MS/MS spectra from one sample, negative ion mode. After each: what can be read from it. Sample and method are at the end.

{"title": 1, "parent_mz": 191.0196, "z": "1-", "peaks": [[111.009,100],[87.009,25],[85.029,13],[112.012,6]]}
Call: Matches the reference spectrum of Citric acid. Formula C6H8O7, ion [M-H]-, structure O=C(O)CC(O)(CC(=O)O)C(=O)O. Observed at 0.9 min. CE 15.

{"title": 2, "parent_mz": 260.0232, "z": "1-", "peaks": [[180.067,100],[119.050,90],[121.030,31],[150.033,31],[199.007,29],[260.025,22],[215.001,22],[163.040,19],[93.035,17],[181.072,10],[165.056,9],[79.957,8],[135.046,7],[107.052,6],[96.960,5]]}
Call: The ion is C9H10NO6S-. Class: Carboxylic acids and derivatives. Confidence 1.00. Observed at 1.2 min. CE 15.

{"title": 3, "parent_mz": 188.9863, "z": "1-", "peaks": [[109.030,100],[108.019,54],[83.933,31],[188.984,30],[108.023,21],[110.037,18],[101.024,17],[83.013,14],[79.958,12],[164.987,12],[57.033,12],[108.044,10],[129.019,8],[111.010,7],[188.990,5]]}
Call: Likely formula C6H6O5S ([M-H]-, ion C6H5O5S-). Confidence 0.94. Observed at 1.4 min. CE 15.
Chance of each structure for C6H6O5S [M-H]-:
Pyrocatechol sulfate, O=S(=O)(O)Oc1ccccc1O (5%)
Quinol sulfate, O=S(=O)(O)Oc1ccc(O)cc1 (5%)
Dobesilic acid, O=S(=O)(O)c1cc(O)ccc1O (4%)
other (86%)

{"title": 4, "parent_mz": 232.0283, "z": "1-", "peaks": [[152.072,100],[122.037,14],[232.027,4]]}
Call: Likely formula C8H11NO5S ([M-H]-, ion C8H10NO5S-). Class: Organic sulfuric acids and derivatives. Confidence 0.96. Observed at 1.4 min. CE 15.
Chance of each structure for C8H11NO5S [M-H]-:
dopamine 3-O-sulfate, NCCc1ccc(O)c(OS(=O)(=O)O)c1 (10%)
dopamine 4-O-sulfate, NCCc1ccc(OS(=O)(=O)O)c(O)c1 (9%)
other (81%)

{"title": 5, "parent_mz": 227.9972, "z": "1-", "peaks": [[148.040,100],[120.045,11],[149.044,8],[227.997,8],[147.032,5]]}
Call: The ion is C8H6NO5S-. Confidence 1.00. Observed at 1.8 min. CE 15.

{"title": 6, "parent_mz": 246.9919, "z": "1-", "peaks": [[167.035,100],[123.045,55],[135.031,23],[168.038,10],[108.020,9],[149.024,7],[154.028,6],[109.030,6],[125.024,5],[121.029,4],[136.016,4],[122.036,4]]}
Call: Likely formula C8H8O7S ([M-H]-, ion C8H7O7S-). Class: Organic sulfuric acids and derivatives. Confidence 0.99. Observed at 1.9 min. CE 15.
Chance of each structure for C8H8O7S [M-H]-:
2-[4-hydroxy-3-(sulfooxy)phenyl]acetic acid, O=C(O)Cc1ccc(O)c(OS(=O)(=O)O)c1 (18%)
other (82%)

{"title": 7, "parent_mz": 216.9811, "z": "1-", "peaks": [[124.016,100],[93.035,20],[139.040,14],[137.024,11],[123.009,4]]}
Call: Likely formula C7H6O6S ([M-H]-, ion C7H5O6S-). Class: Organic sulfuric acids and derivatives. Confidence 0.95. Observed at 2.0 min. CE 15.

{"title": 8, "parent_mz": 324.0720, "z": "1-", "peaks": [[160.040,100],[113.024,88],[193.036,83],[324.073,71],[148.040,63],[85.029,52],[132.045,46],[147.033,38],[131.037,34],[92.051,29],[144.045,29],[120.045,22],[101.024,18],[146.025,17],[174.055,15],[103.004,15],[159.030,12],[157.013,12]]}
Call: Likely formula C14H15NO8 ([M-H]-, ion C14H14NO8-). Confidence 0.99. Observed at 2.0 min. CE 15.

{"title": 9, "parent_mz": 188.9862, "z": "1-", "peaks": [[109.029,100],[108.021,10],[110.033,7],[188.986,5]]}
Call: Likely formula C6H6O5S ([M-H]-, ion C6H5O5S-). Class: Organic sulfuric acids and derivatives. Confidence 0.98. Observed at 2.2 min. CE 15.
Chance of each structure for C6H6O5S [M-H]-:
Pyrocatechol sulfate, O=S(=O)(O)Oc1ccccc1O (46%)
other (54%)

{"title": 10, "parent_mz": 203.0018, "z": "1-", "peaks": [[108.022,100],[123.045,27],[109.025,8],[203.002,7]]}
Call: Likely formula C7H8O5S ([M-H]-, ion C7H7O5S-). Class: Organic sulfuric acids and derivatives. Confidence 1.00. Observed at 2.3 min. CE 15.
Chance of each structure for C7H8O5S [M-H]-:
2-Methoxyphenol sulfate, COc1ccccc1OS(=O)(=O)O (12%)
3-Methoxyphenol sulfate, COc1cccc(OS(=O)(=O)O)c1 (3%)
other (85%)

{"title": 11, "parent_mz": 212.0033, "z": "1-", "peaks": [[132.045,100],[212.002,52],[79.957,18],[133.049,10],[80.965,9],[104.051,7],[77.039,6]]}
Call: Likely formula C8H7NO4S ([M-H]-, ion C8H6NO4S-). Confidence 0.99. Observed at 2.4 min. CE 15.
Chance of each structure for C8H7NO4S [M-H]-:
Indoxyl sulfate, O=S(=O)(O)Oc1c[nH]c2ccccc12 (32%)
other (68%)

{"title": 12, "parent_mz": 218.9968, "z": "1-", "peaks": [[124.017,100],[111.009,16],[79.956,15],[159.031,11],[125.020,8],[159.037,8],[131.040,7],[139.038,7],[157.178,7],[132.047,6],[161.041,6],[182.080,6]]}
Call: Likely formula C7H8O6S ([M-H]-, ion C7H7O6S-). Class: Organic sulfuric acids and derivatives. Confidence 0.95. Observed at 2.4 min. CE 15.

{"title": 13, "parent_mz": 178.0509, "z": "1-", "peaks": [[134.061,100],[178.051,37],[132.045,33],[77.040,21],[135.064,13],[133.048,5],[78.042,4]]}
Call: The ion is C9H8NO3-. Confidence 1.00. Observed at 2.4 min. CE 15.

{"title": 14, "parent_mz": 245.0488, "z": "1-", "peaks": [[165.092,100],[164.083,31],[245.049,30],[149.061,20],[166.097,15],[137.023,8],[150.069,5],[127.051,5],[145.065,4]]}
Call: Likely formula C10H14O5S ([M-H]-, ion C10H13O5S-). Confidence 0.94. Observed at 2.7 min. CE 15.

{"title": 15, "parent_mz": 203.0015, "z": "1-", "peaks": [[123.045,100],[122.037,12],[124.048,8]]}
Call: Likely formula C7H8O5S ([M-H]-, ion C7H7O5S-). Class: Organic sulfuric acids and derivatives. Confidence 0.98. Observed at 2.8 min. CE 15.
Chance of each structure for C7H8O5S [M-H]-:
2-Methoxyphenol sulfate, COc1ccccc1OS(=O)(=O)O (26%)
3-Methoxyphenol sulfate, COc1cccc(OS(=O)(=O)O)c1 (7%)
other (67%)

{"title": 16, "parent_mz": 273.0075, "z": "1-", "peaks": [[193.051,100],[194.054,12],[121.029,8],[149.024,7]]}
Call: Likely formula C10H10O7S ([M-H]-, ion C10H9O7S-). Confidence 0.99. Observed at 3.0 min. CE 15.

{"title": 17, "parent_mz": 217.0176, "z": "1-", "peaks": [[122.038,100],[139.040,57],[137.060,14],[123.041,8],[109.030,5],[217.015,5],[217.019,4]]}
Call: Likely formula C8H10O5S ([M-H]-, ion C8H9O5S-). Class: Organic sulfuric acids and derivatives. Confidence 0.97. Observed at 3.0 min. CE 15.
Chance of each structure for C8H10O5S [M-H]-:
2-methoxy-4-methylphenol sulfate, COc1cc(C)ccc1OS(=O)(=O)O (36%)
other (64%)

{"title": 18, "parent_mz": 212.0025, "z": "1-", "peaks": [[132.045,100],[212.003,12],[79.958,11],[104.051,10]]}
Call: The ion is C8H6NO4S-. Confidence 1.00. Observed at 3.3 min. CE 15.

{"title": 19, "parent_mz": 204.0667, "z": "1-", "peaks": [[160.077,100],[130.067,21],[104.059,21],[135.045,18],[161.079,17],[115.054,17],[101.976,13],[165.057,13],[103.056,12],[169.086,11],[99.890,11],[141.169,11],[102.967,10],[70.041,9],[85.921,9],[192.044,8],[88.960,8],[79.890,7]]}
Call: The ion is C11H10NO3-. Confidence 0.91. Observed at 4.0 min. CE 15.

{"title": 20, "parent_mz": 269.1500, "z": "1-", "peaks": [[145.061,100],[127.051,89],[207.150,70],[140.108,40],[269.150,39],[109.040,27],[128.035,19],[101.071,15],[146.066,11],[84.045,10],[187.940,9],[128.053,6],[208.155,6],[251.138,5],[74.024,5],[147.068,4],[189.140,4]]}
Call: The ion is C13H21N2O4-. Class: Carboxylic acids and derivatives. Confidence 1.00. Observed at 4.4 min. CE 15.

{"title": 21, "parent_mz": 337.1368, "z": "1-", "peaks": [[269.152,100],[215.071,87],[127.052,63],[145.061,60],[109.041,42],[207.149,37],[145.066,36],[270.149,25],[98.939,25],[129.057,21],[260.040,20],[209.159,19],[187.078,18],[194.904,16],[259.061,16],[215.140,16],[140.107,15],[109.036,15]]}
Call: Likely formula C13H22N2O4 ([M-H+HCOONa]-, ion C14H22N2NaO6-). Another ion of the same compound would help confirm this. Confidence 0.92. Observed at 4.5 min. CE 15.

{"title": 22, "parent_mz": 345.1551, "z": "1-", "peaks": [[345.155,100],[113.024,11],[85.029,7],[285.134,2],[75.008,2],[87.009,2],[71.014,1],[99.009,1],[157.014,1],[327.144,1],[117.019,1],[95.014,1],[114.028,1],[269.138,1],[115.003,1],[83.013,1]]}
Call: The ion is C16H25O8-. Confidence 1.00. Observed at 4.6 min. CE 15.

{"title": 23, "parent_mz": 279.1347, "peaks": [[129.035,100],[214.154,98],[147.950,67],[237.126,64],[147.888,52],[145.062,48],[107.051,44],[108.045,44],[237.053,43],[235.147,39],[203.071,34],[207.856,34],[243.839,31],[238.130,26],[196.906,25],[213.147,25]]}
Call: Unknown. Observed at 4.8 min. CE 15.

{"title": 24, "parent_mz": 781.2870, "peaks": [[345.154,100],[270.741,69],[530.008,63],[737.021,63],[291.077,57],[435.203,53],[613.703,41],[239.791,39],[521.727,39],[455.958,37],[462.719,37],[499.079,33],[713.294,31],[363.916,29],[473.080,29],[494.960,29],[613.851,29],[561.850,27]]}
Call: Unknown. Observed at 5.0 min. CE 15.

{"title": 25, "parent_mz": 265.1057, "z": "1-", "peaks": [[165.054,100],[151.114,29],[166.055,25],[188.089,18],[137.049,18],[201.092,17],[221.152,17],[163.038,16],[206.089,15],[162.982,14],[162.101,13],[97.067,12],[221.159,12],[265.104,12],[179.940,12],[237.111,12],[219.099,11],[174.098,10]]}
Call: The ion is C12H18NaO5-. Another ion of the same compound would help confirm this. Confidence 0.94. Observed at 5.2 min. CE 15.

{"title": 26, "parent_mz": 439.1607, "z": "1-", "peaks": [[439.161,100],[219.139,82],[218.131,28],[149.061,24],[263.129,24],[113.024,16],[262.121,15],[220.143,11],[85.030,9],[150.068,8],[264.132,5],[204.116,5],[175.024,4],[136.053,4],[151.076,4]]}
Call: Likely formula C21H28O10 ([M-H]-, ion C21H27O10-). Confidence 0.97. Observed at 5.7 min. CE 15.
Chance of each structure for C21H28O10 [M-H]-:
gamma-CEHC glucuronide, Cc1c(OC2OC(C(=O)O)C(O)C(O)C2O)cc2c(c1C)OC(C)(CCC(=O)O)CC2 (44%)
other (56%)

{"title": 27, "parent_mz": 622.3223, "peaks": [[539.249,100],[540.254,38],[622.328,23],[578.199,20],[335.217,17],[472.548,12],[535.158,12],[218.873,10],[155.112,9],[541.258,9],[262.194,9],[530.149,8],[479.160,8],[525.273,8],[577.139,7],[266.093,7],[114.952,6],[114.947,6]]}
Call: No annotation. Observed at 6.4 min. CE 15.

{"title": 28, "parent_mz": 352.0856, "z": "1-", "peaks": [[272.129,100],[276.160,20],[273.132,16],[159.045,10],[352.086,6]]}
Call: Likely formula C16H19NO6S ([M-H]-, ion C16H18NO6S-). Confidence 0.95. Observed at 6.4 min. CE 15.

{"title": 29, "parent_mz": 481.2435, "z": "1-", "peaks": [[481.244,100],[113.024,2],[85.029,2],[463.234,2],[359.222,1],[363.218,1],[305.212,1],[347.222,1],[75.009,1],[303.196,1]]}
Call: Likely formula C25H38O9 ([M-H]-, ion C25H37O9-). Confidence 0.97. Observed at 6.4 min. CE 15.
Chance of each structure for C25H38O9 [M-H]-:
11-beta-hydroxyandrosterone-3-glucuronide, CC12CC(O)C3C(CCC4CC(OC5OC(C(=O)O)C(O)C(O)C5O)CCC43C)C1CCC2=O (7%)
CC12CCC3C(CCC4CC(OC5OC(C(=O)O)C(O)C(O)C5O)CC(O)C43C)C1CCC2=O (4%)
other (89%)

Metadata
Acquired on: Waters SYNAPT G2-S
